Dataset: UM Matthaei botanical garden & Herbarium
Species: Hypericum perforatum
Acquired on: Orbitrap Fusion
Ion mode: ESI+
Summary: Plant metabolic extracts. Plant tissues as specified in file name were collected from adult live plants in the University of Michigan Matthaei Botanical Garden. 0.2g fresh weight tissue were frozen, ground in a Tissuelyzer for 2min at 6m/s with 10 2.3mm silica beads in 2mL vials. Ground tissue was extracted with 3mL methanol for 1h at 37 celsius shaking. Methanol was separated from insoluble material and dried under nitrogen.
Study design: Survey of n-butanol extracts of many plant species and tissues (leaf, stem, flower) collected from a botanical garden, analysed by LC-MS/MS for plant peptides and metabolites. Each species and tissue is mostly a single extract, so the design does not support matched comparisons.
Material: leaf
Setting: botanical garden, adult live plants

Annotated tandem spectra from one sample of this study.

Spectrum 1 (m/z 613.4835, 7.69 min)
> 67.0550, 91 [C5H7+]
> 81.0705, 142 [C6H9+]
> 95.0860, 137 [C7H11+]
> 107.0859, 68 [C8H11+]
> 109.1016, 133 [C8H13+]
> 121.1017, 107 [C9H13+]
> 123.1170, 73 [C9H15+]
> 133.1014, 94 [C10H13+]
> 135.1168, 102 [C10H15+]
> 145.1011, 79 [C11H13+]
> 147.1172, 94 [C11H15+]
> 149.1325, 77 [C11H17+]
> 159.1169, 103 [C12H15+]
> 161.1324, 71 [C12H17+]
> 175.1481, 69 [C13H19+]
> 259.2052, 122
> 261.2218, 150 [C18H29O+]
> 333.2427, 75 [C21H33O3+]
> 335.2583, 230 [C21H35O3+]
> 337.2732, 168
> 595.4721, 122
> 613.4829, 999 [precursor]
-> Ion C39H65O5+, likely [M+H]+ of C39H64O5; structure open. (p = 0.98)

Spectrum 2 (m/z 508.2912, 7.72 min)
> 71.0500, 65 [C4H7O+]
> 85.0291, 122 [C4H5O2+]
> 95.0862, 44 [C7H11+]
> 129.0548, 68 [C6H9O3+]
> 134.0602, 999 [C8H8NO+]
> 136.0759, 338 [C8H10NO+]
> 162.0550, 191 [C9H8NO2+]
> 180.0659, 149 [C9H10NO3+]
> 183.1750, 63 [C12H23O+]
> 280.1183, 247 [C14H18NO5+]
> 318.2433, 236 [C20H32NO2+]
> 344.2220, 233
> 362.2325, 93
-> Ion C27H42NO8+, likely [M+H]+ of C27H41NO8; structure open. (p = 0.93).
Ranked candidates for C27H41NO8 [M+H]+: CCCCCCCCCCCC(=O)NC(=Cc1ccc(OC2OC(C)C(O)C(O)C2O)cc1)C(=O)O (in silico), p=19%; none of these, p=81%

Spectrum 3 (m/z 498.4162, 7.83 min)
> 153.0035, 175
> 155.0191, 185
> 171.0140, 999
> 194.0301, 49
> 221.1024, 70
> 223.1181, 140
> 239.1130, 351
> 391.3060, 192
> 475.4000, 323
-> No confident match or formula.

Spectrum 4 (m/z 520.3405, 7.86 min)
> 86.0970, 67 [C5H12N+]
> 104.1075, 742 [C5H14NO+]
> 184.0735, 999 [C5H15NO4P+]
> 502.3295, 91 [C26H49NO6P+ loss of H2O]
> 520.3403, 315 [precursor]
-> LPC 18:2, C26H50NO7P, [M+H]+; lysophosphatidylcholine by its class-specific fragments.

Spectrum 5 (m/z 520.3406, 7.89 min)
> 86.0971, 70 [C5H12N+]
> 104.1075, 753 [C5H14NO+]
> 184.0735, 999 [C5H15NO4P+]
> 502.3301, 90 [C26H49NO6P+ loss of H2O]
> 520.3402, 295 [precursor]
-> Level 3: LPC 18:2 | C26H50NO7P | [M+H]+. Double-bond position and branching are not determined.

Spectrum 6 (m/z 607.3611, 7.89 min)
> 302.1137, 96
> 313.1057, 181 [C16H18NaO5+]
> 315.1205, 999 [C16H20NaO5+]
> 316.1274, 74
> 316.1646, 69
> 327.1204, 214
> 369.1670, 179
> 370.1752, 726
> 381.1658, 71
> 383.1830, 238
> 399.1777, 65
> 402.1640, 59
> 437.2307, 53 [C25H34NaO5+]
> 449.2651, 57
> 451.2465, 693 [C26H36NaO5+]
> 519.3080, 75
> 521.2872, 141
> 539.2988, 50 [C30H44NaO7+ loss of C5H8]
> 545.2532, 59
> 575.3347, 467 [C34H48NaO6+ loss of CH4O]
> 589.3505, 168 [C35H50NaO6+ loss of H2O]
> 607.3604, 936 [precursor]
-> Ion C35H52NaO7+, likely [M+Na]+ of C35H52O7; structure open. Class: Prenol lipids. (p = 0.99)

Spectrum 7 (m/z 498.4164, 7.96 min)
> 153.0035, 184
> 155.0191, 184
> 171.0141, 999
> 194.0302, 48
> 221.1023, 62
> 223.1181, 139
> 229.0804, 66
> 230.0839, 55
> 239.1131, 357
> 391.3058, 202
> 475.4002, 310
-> No confident match or formula.

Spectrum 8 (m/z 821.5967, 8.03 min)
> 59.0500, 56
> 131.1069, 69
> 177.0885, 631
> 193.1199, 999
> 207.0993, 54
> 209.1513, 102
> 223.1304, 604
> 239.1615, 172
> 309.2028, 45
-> Unassigned.

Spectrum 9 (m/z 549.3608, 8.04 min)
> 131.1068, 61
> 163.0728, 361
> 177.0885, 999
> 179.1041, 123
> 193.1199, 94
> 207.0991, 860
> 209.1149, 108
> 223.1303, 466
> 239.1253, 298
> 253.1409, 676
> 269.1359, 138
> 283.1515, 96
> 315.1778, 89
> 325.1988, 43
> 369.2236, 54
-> No annotation.

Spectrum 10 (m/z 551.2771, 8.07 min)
> 98.9847, 808 [H4O4P+]
> 135.0807, 90 [C9H11O+]
> 155.0469, 153 [C4H12O4P+]
> 173.0963, 92 [C12H13O+]
> 191.1068, 999 [C12H15O2+]
> 211.1095, 58 [C8H20O4P+]
-> Ion C29H44O8P+, likely [M+H]+ of C29H43O8P; structure open. (p = 0.91).
Ranked candidates for C29H43O8P [M+H]+: CCCCOP(=O)(OCCCC)OCC(O)COc1ccc(C(C)(C)c2ccc(OCC3CO3)cc2)cc1 (in silico), p=20%; none of these, p=80%

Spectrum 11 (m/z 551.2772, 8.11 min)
> 98.9847, 999 [H4O4P+]
> 135.0806, 82 [C9H11O+]
> 155.0468, 210 [C4H12O4P+]
> 161.0962, 192 [C11H13O+]
> 173.0962, 85 [C12H13O+]
> 191.1068, 762 [C12H15O2+]
> 211.1094, 100
> 464.1660, 50
-> Ion C29H44O8P+, likely [M+H]+ of C29H43O8P; structure open. (p = 0.91).
Ranked candidates for C29H43O8P [M+H]+: CCCCOP(=O)(OCCCC)OCC(O)COc1ccc(C(C)(C)c2ccc(OCC3CO3)cc2)cc1 (in silico), p=20%; none of these, p=80%

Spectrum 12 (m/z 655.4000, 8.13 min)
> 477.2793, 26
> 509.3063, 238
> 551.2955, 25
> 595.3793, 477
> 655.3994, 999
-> No annotation.

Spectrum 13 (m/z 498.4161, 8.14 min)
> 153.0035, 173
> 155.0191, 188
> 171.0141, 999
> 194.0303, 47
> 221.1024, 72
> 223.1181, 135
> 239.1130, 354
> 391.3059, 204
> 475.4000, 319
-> No annotation.

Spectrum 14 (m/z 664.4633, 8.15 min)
> 57.0707, 387 [C4H9+]
> 87.0446, 195 [C4H7O2+]
> 89.0603, 999 [C4H9O2+]
> 121.0650, 133 [C8H9O+]
> 131.0705, 123 [C6H11O3+]
> 133.0861, 959 [C6H13O3+]
> 147.0805, 68 [C10H11O+]
> 165.0912, 181 [C10H13O2+]
> 167.1067, 42 [C10H15O2+]
> 175.0974, 67 [C8H15O4+]
> 177.1123, 311 [C8H17O4+]
> 191.1066, 69 [C12H15O2+]
> 209.1177, 78 [C12H17O3+]
> 211.1319, 46
> 221.1386, 76 [C10H21O5+]
> 233.1901, 262
> 235.1328, 42
> 259.2071, 57 [C18H27O+]
> 277.2163, 567
> 321.2419, 100
> 535.3102, 61
> 647.4355, 146
-> Ion C34H66NO11+, likely [M+NH4]+ of C34H62O11; structure open. Class: Benzene and substituted derivatives. (p = 1.00).
Ranked candidates for C34H62O11 [M+NH4]+: Oxtoxynol-10, CC(C)(C)CC(C)(C)c1ccc(OCCOCCOCCOCCOCCOCCOCCOCCOCCOCCO)cc1, p=48%; CCCCCCCCc1ccc(OCCOCCOCCOCCOCCOCCOCCOCCOCCOCCO)cc1, p=10%; none of these, p=42%

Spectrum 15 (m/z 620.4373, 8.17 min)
> 57.0707, 387 [C4H9+]
> 87.0447, 188 [C4H7O2+]
> 89.0603, 999 [C4H9O2+]
> 121.0651, 177 [C8H9O+]
> 131.0706, 77 [C6H11O3+]
> 133.0861, 985 [C6H13O3+]
> 147.0807, 77 [C10H11O+]
> 149.0965, 44 [C10H13O+]
> 165.0911, 226 [C10H13O2+]
> 175.0966, 56 [C8H15O4+]
> 177.1124, 368 [C8H17O4+]
> 209.1171, 120
> 211.1333, 40 [C12H19O3+]
> 221.1386, 83 [C10H21O5+]
> 233.1900, 296
> 259.2055, 67
> 277.2165, 595 [C18H29O2+]
> 321.2423, 124
> 491.2860, 121 [C24H43O10+]
> 603.4105, 259
> 620.4406, 224 [precursor]
-> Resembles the [M+NH4]+ spectrum of Nonoxynol-9 (CCCCCCCCCc1ccc(OCCOCCOCCOCCOCCOCCOCCOCCOCCO)cc1, m/z 634.4525); the precursor differs by -CH2. Formula C32H58O10, [M+NH4]+. Reads as one CH2 fewer (demethylated form or lower homolog). Treat the relationship as a lead only.
